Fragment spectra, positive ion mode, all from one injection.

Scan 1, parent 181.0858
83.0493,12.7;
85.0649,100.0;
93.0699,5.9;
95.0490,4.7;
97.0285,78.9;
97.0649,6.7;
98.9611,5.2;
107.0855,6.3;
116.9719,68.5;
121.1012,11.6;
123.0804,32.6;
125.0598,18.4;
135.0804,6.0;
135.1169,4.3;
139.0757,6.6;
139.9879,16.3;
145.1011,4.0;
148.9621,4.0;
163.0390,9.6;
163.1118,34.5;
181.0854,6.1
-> Ion formula C10H13O3+; adduct and structure open. Retention time: 13.4 min.
Fragment ions: m/z 181.0854 C10H13O3+ precursor; m/z 139.0757 C8H11O2+; m/z 135.0804 C9H11O+; m/z 125.0598 C7H9O2+; m/z 123.0804 C8H11O+; m/z 107.0855 C8H11+; m/z 97.0649 C6H9O+; m/z 97.0285 C5H5O2+; m/z 95.0490 C6H7O+; m/z 93.0699 C7H9+; m/z 85.0649 C5H9O+; m/z 83.0493 C5H7O+

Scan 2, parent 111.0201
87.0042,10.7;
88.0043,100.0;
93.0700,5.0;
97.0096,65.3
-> Not annotated. Retention time: 13.4 min.

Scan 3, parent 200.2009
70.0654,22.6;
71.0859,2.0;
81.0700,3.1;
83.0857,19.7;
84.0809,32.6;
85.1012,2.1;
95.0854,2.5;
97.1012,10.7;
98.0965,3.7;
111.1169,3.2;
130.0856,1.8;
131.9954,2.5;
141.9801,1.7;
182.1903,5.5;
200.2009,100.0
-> Likely formula C12H25NO ([M+H]+, ion C12H26NO+). Retention time: 13.4 min.
Fragment ions: m/z 200.2009 C12H26NO+ precursor; m/z 182.1903 C12H24N+; m/z 111.1169 C8H15+; m/z 98.0965 C6H12N+; m/z 97.1012 C7H13+; m/z 95.0854 C7H11+; m/z 85.1012 C6H13+; m/z 84.0809 C5H10N+; m/z 83.0857 C6H11+; m/z 81.0700 C6H9+; m/z 71.0859 C5H11+; m/z 70.0654 C4H8N+

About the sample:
Species: Solanum lycopersicum
MS platform: Q Exactive
Time: 3 days post planting
Method: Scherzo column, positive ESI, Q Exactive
Material: Seedling
Extract: methanol-water (1:1)
Title: Tomato Endophyte Positive Mode
Keywords: Tomato, Endophyte
